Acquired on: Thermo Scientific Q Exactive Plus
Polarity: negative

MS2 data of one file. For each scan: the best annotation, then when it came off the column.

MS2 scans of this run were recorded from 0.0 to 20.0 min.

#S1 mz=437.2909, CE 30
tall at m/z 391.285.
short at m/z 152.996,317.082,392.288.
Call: Composition C25H41O6-; not identified further. Class: Steroids and steroid derivatives. (p = 1.00). RT = 12.19 min.
Annotated peaks: 391.285 = C24H39O4-

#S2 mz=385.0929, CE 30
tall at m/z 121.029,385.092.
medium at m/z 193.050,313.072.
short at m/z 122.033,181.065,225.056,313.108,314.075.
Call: Likely formula C20H18O8 ([M-H]-, ion C20H17O8-). (p = 0.89). RT = 12.61 min.
Annotated peaks: 121.029 = C7H5O2- | 193.050 = C10H9O4- | 225.056 = C14H9O3- | 313.072 = C17H13O6- | 385.092 = precursor

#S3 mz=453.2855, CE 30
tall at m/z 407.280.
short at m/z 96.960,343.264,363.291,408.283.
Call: Composition C25H41O7-; not identified further. (p = 0.99). RT = 12.30 min.
Annotated peaks: 407.280 = C24H39O5-

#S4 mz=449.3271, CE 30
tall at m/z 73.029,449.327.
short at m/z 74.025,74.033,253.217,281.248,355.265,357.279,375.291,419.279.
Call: Likely formula C27H46O5 ([M-H]-, ion C27H45O5-). Class: Steroids and steroid derivatives. (p = 0.98). RT = 12.90 min.
Candidates for C27H46O5 [M-H]-, with the chance of each: 7% 3alpha,7alpha,24-trihydroxy-5beta-cholestan-26-oic acid, CC(CCC(O)C(C)C(=O)O)C1CCC2C3C(O)CC4CC(O)CCC4(C)C3CCC12C | 3% 3alpha,12alpha,24R-Trihydroxy-5beta-cholestan-26-oic acid, CC(CCC(O)C(C)C(=O)O)C1CCC2C3CCC4CC(O)CCC4(C)C3CC(O)C12C | 90% something else
Annotated peaks: 73.029 = C3H5O2- | 357.279 = C24H37O2- | 375.291 = C24H39O3- | 449.327 = precursor

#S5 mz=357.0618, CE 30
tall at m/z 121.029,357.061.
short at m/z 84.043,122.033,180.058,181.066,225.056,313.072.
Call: Composition C18H13O8-; not identified further. (p = 0.99). RT = 11.13 min.
Annotated peaks: 121.029 = C7H5O2- | 181.066 = C13H9O- | 225.056 = C14H9O3- | 313.072 = C17H13O6- | 357.061 = precursor

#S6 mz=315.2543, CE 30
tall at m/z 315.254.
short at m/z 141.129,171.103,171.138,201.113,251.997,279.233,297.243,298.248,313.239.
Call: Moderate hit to 9,10-Dihydroxystearic acid, CCCCCCCCC(O)C(O)CCCCCCCC(=O)O; C18H36O4 as [M-H]-. The formula is firmer than the structure. Branching and double-bond position are not determined by this spectrum. Class: Fatty Acyls. RT = 12.96 min.
Annotated peaks: 141.129 = C9H17O- | 171.103 = C9H15O3- | 201.113 = C10H17O4- | 279.233 = C18H31O2- | 297.243 = C18H33O3- | 315.254 = precursor

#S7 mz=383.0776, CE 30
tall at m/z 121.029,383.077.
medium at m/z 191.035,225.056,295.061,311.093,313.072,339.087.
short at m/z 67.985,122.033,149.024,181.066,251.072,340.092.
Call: Likely formula C20H16O8 ([M-H]-, ion C20H15O8-). (p = 0.96). RT = 12.67 min.
Candidates for C20H16O8 [M-H]-, with the chance of each: 34% O=C1OCCOC(=O)c2ccc(cc2)C(=O)OCCOC(=O)c2ccc1cc2 | 15% O=C1OCCOC(=O)c2ccccc2C(=O)OCCOC(=O)c2ccccc21 | 9% O=C1OCCOC(=O)c2cccc(c2)C(=O)OCCOC(=O)c2cccc1c2 | 42% something else
Annotated peaks: 121.029 = C7H5O2- | 181.066 = C13H9O- | 191.035 = C10H7O4- | 225.056 = C14H9O3- | 251.072 = C16H11O3- | 295.061 = C17H11O5- | 311.093 = C18H15O5- | 313.072 = C17H13O6- | 339.087 = C19H15O6- | 383.077 = precursor

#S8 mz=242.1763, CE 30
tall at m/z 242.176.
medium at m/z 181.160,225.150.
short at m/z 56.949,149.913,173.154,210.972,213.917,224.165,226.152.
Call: Likely formula C13H25NO3 ([M-H]-, ion C13H24NO3-). (p = 0.98). RT = 11.09 min.
Candidates for C13H25NO3 [M-H]-, with the chance of each: 17% 13-amino-13-oxotridecanoic acid, NC(=O)CCCCCCCCCCCC(=O)O (in silico) | 83% something else
Annotated peaks: 173.154 = C10H21O2- | 181.160 = C12H21O- | 224.165 = C13H22NO2- | 225.150 = C13H21O3- | 242.176 = precursor

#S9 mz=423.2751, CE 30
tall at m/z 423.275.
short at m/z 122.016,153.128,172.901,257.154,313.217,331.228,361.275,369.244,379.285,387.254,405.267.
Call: Likely formula C24H40O6 ([M-H]-, ion C24H39O6-). Class: Steroids and steroid derivatives. (p = 0.99). RT = 11.69 min.
Candidates for C24H40O6 [M-H]-, with the chance of each: 9% CC(CCC(=O)O)C1(O)CCC2C3C(O)CC4CC(O)CCC4(C)C3CC(O)C21C | 5% CC(CCC(=O)O)C1CCC2C3C(O)C(O)C4CC(O)CCC4(C)C3CC(O)C12C | 4% CC(CCC(=O)O)C1CCC2C3C(O)CC4(O)CC(O)CCC4(C)C3CC(O)C12C | 3% CC(CCC(=O)O)C1CCC2(O)C3C(O)CC4CC(O)CCC4(C)C3CC(O)C12C (in silico) | 79% something else
Annotated peaks: 153.128 = C10H17O- | 313.217 = C21H29O2- | 331.228 = C21H31O3- | 361.275 = C23H37O3- | 369.244 = C24H33O3- | 379.285 = C23H39O4- | 387.254 = C24H35O4- | 423.275 = precursor

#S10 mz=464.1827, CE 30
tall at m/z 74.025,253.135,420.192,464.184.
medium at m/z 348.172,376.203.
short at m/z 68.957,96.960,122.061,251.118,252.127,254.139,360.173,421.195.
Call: Likely formula C25H27N3O6 ([M-H]-, ion C25H26N3O6-). (p = 0.96). RT = 11.09 min.
Candidates for C25H27N3O6 [M-H]-, with the chance of each: 43% Uroerythrin, C=CC1=C(C)C(=O)N=C1C=c1[nH]c(=Cc2[nH]c(O)c(C)c2CCC(=O)O)c(CCC(=O)O)c1C | 23% C=CC1=C(C)C(C=c2[nH]c(=Cc3[nH]c(O)c(C)c3CCC(=O)O)c(CCC(=O)O)c2C)=NC1=O | 34% something else
Annotated peaks: 74.025 = C2H4NO2- | 122.061 = C7H8NO- | 251.118 = C16H15N2O- | 253.135 = C16H17N2O- | 348.172 = C21H22N3O2- | 376.203 = C23H26N3O2- | 420.192 = C24H26N3O4- | 464.184 = precursor

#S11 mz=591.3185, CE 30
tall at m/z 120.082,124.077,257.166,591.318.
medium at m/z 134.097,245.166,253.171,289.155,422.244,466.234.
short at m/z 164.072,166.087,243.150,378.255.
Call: Likely formula C33H44N4O6 ([M-H]-, ion C33H43N4O6-). Class: Tetrapyrroles and derivatives. (p = 0.99). RT = 12.41 min.
Candidates for C33H44N4O6 [M-H]-, with the chance of each: 43% Urobilinogen, CCC1=C(C)C(Cc2[nH]c(Cc3[nH]c(CC4NC(=O)C(C)=C4CC)c(C)c3CCC(=O)O)c(CCC(=O)O)c2C)NC1=O | 6% CCC1=C(C)C(Cc2[nH]c(Cc3[nH]c(CC4NC(=O)C(CC)=C4C)c(C)c3CCC(=O)O)c(CCC(=O)O)c2C)NC1=O | 51% something else
Annotated peaks: 120.082 = C8H10N- | 124.077 = C7H10NO- | 134.097 = C9H12N- | 164.072 = C9H10NO2- | 166.087 = C9H12NO2- | 243.150 = C15H19N2O- | 245.166 = C15H21N2O- | 253.171 = C17H21N2- | 257.166 = C16H21N2O- | 289.155 = C16H21N2O3- | 378.255 = C24H32N3O- | 422.244 = C25H32N3O3- | 466.234 = C26H32N3O5- | 591.318 = precursor

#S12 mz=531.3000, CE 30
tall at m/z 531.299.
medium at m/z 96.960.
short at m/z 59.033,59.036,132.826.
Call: Likely formula C27H48O8S ([M-H]-, ion C27H47O8S-). (p = 0.95). RT = 11.50 min.
Candidates for C27H48O8S [M-H]-, with the chance of each: 15% CC(C)C(O)CCC(C)C1CC(OS(=O)(=O)O)C2C3CC(O)C4(O)CC(O)CCC4(C)C3CCC12C | 9% 5b-Cyprinol sulfate, CC(CCCC(CO)COS(=O)(=O)O)C1CCC2C3C(O)CC4CC(O)CCC4(C)C3CC(O)C12C | 7% CC(C)CCCC(C)C1C(OS(=O)(=O)O)C(O)C2C3CC(O)C4(O)CC(O)CCC4(C)C3CCC21C | 4% CC(CCCC(C)C1CC(O)C2C3CC(O)C4(O)CC(O)CCC4(C)C3CCC12C)COS(=O)(=O)O | 4% CC(CO)CCCC(C)C1CC(OS(=O)(=O)O)C2C3CC(O)C4(O)CC(O)CCC4(C)C3CCC12C | 61% something else
Annotated peaks: 96.960 = HO4S- | 531.299 = precursor

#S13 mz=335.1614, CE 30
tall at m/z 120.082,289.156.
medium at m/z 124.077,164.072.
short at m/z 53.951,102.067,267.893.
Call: Composition C17H23N2O5-; not identified further. (p = 1.00). RT = 9.63 min.
Annotated peaks: 120.082 = C8H10N- | 124.077 = C7H10NO- | 164.072 = C9H10NO2- | 289.156 = C16H21N2O3-

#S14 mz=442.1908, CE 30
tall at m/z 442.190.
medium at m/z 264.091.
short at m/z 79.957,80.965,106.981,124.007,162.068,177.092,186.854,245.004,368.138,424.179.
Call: Likely formula C21H33NO7S ([M-H]-, ion C21H32NO7S-). (p = 0.97). RT = 9.90 min.
Annotated peaks: 80.965 = HO3S- | 106.981 = C2H3O3S- | 124.007 = C2H6NO3S- | 162.068 = C10H10O2-• | 177.092 = C11H13O2- | 264.091 = C10H18NO5S- | 424.179 = C21H30NO6S- | 442.190 = precursor

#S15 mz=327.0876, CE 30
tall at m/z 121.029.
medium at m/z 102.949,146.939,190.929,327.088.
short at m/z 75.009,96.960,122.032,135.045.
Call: Composition C18H15O6-; not identified further. (p = 0.98). RT = 12.53 min.
Candidates for C18H16O6 [M-H]-, with the chance of each: 7% 4-[[3-(4-formylphenoxy)-1,4-dioxan-2-yl]oxy]benzaldehyde, O=Cc1ccc(OC2OCCOC2Oc2ccc(C=O)cc2)cc1 | 5% COC(=O)c1ccc(COC(=O)c2ccc(C(=O)OC)cc2)cc1 | 4% (5-benzoyloxy-1,4-dioxan-2-yl) benzoate, O=C(OC1COC(OC(=O)c2ccccc2)CO1)c1ccccc1 | 4% [(3R,4R,5R)-4-benzoyloxy-5-hydroxyoxolan-3-yl] benzoate, O=C(OC1COC(O)C1OC(=O)c1ccccc1)c1ccccc1 | 80% something else
Annotated peaks: 121.029 = C7H5O2- | 135.045 = C8H7O2- | 327.088 = precursor

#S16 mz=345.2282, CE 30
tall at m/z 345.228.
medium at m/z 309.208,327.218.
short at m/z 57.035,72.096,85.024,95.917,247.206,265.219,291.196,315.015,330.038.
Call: Likely formula C18H34O6 ([M-H]-, ion C18H33O6-). (p = 0.98). RT = 10.96 min.
Candidates for C18H34O6 [M-H]-, with the chance of each: 30% Phloionic acid, O=C(O)CCCCCCCC(O)C(O)CCCCCCCC(=O)O | 3% O=C(O)CCCCCCCCC(O)C(O)CCCCCCC(=O)O (in silico) | 67% something else
Annotated peaks: 57.035 = C3H5O- | 247.206 = C17H27O- | 291.196 = C18H27O3- | 309.208 = C18H29O4- | 327.218 = C18H31O5- | 345.228 = precursor

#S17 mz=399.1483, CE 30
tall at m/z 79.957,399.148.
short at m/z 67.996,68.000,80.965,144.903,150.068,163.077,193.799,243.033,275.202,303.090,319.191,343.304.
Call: Likely formula C19H28O7S ([M-H]-, ion C19H27O7S-). (p = 0.98). RT = 11.37 min.
Candidates for C19H28O7S [M-H]-, with the chance of each: 23% Cc1c(C)c2c(c(C)c1OS(=O)(=O)O)CCC(C)(CCCC(C)C(=O)O)O2 (in silico) | 77% something else
Annotated peaks: 80.965 = HO3S- | 163.077 = C10H11O2- | 243.033 = C10H11O5S- | 319.191 = C19H27O4- | 399.148 = precursor

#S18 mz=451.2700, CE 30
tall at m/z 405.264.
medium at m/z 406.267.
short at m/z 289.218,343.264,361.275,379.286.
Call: Composition C25H39O7-; not identified further. Class: Steroids and steroid derivatives. (p = 1.00). RT = 11.77 min.
Annotated peaks: 405.264 = C24H37O5-

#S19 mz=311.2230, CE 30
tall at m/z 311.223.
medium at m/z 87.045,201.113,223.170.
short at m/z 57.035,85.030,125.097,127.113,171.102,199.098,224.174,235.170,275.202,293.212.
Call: Composition C18H31O4-; not identified further. Class: Fatty Acyls. (p = 1.00). RT = 12.47 min.
Annotated peaks: 57.035 = C3H5O- | 87.045 = C4H7O2- | 127.113 = C8H15O- | 171.102 = C9H15O3- | 201.113 = C10H17O4- | 223.170 = C14H23O2- | 235.170 = C15H23O2- | 275.202 = C18H27O2- | 293.212 = C18H29O3- | 311.223 = precursor

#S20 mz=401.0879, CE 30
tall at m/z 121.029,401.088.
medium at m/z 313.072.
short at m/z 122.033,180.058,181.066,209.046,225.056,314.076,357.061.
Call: Tentative composition C20H17O9-. (p = 0.66). RT = 11.24 min.
Candidates for C20H18O9 [M-H]-, with the chance of each: 34% O=C(O)c1ccc(C(=O)OCCOC(=O)c2ccc(C(=O)OCCO)cc2)cc1 | 8% O=C(O)c1ccc(C(=O)OCCOCCOC(=O)c2ccc(C(=O)O)cc2)cc1 | 58% something else
Annotated peaks: 121.029 = C7H5O2- | 181.066 = C13H9O- | 225.056 = C14H9O3- | 313.072 = C17H13O6- | 357.061 = C18H13O8- | 401.088 = precursor

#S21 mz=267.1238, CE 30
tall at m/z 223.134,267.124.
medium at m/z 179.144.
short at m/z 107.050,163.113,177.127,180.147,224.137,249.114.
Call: Likely formula C14H20O5 ([M-H]-, ion C14H19O5-). (p = 0.99). RT = 12.42 min.
Candidates for C14H20O5 [M-H]-, with the chance of each: 45% CCCCCc1oc(CCC(=O)O)c(C(=O)O)c1C | 4% 2-(2-carboxyethyl)-4,5-dipropylfuran-3-carboxylic acid, CCCc1oc(CCC(=O)O)c(C(=O)O)c1CCC | 51% something else
Annotated peaks: 179.144 = C12H19O- | 223.134 = C13H19O3- | 267.124 = precursor

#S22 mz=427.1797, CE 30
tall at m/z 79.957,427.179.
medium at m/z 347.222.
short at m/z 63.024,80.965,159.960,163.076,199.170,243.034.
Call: Likely formula C21H32O7S ([M-H]-, ion C21H31O7S-). (p = 0.98). RT = 12.15 min.
Candidates for C21H32O7S [M-H]-, with the chance of each: 19% Cc1c(C)c2c(c(C)c1OS(=O)(=O)O)CCC(C)(CCCC(C)CCC(=O)O)O2 (in silico) | 81% something else
Annotated peaks: 63.024 = C5H3- | 80.965 = HO3S- | 163.076 = C10H11O2- | 199.170 = C12H23O2- | 243.034 = C10H11O5S- | 347.222 = C21H31O4- | 427.179 = precursor

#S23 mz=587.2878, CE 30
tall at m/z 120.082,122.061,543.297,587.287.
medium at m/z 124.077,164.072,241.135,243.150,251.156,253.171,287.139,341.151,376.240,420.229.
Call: Likely formula C33H40N4O6 ([M-H]-, ion C33H39N4O6-). Class: Tetrapyrroles and derivatives. (p = 0.99). RT = 9.56 min.
Candidates for C33H40N4O6 [M-H]-, with the chance of each: 30% C=CC1=C(C)C(CC2=NC(=Cc3[nH]c(CC4NC(=O)C(C)=C4CC)c(C)c3CCC(=O)O)C(CCC(=O)O)=C2C)NC1=O | 7% C=CC1=C(C)C(=O)NC1Cc1[nH]c(Cc2[nH]c3c(c2C)C(=O)CC3=C2NC(C(=O)O)C(C)C2CCC(=O)O)c(CC)c1C | 63% something else
Annotated peaks: 120.082 = C8H10N- | 122.061 = C7H8NO- | 124.077 = C7H10NO- | 164.072 = C9H10NO2- | 241.135 = C15H17N2O- | 243.150 = C15H19N2O- | 251.156 = C17H19N2- | 253.171 = C17H21N2- | 287.139 = C16H19N2O3- | 341.151 = C19H21N2O4- | 376.240 = C24H30N3O- | 420.229 = C25H30N3O3- | 543.297 = C32H39N4O4- | 587.287 = precursor

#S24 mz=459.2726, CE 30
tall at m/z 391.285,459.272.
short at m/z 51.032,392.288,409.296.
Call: Composition C25H40NaO6-; not identified further. This ion alone may not settle the call. (p = 0.91). RT = 12.32 min.
Annotated peaks: 391.285 = C24H39O4- | 459.272 = precursor

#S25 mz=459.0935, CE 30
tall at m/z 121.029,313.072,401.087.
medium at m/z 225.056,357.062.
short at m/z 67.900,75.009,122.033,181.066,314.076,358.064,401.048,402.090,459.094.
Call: Likely formula C22H20O11 ([M-H]-, ion C22H19O11-). (p = 0.92). RT = 11.58 min.
Annotated peaks: 75.009 = C2H3O3- | 121.029 = C7H5O2- | 181.066 = C13H9O- | 225.056 = C14H9O3- | 313.072 = C17H13O6- | 357.062 = C18H13O8- | 401.087 = C20H17O9- | 459.094 = precursor

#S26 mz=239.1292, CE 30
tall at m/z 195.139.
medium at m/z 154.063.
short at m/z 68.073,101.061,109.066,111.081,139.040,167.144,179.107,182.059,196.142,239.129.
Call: Likely formula C13H20O4 ([M-H]-, ion C13H19O4-). (p = 0.99). RT = 12.66 min.
Candidates for C13H20O4 [M-H]-, with the chance of each: 7% CC(C)CC(=O)C1=C(O)C(CC(C)C)OC1=O | 7% CC(C)(C)C(=O)C1(O)OC(=O)C=C1C(C)(C)C (in silico) | 86% something else
Annotated peaks: 101.061 = C5H9O2- | 154.063 = C8H10O3-• | 167.144 = C11H19O- | 195.139 = C12H19O2- | 239.129 = precursor

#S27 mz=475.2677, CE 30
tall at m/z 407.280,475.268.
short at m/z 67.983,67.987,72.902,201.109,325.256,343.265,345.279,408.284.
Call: Composition C25H40NaO7-; not identified further. This ion alone may not settle the call. (p = 0.97). RT = 11.10 min.
Annotated peaks: 407.280 = C24H39O5- | 475.268 = precursor
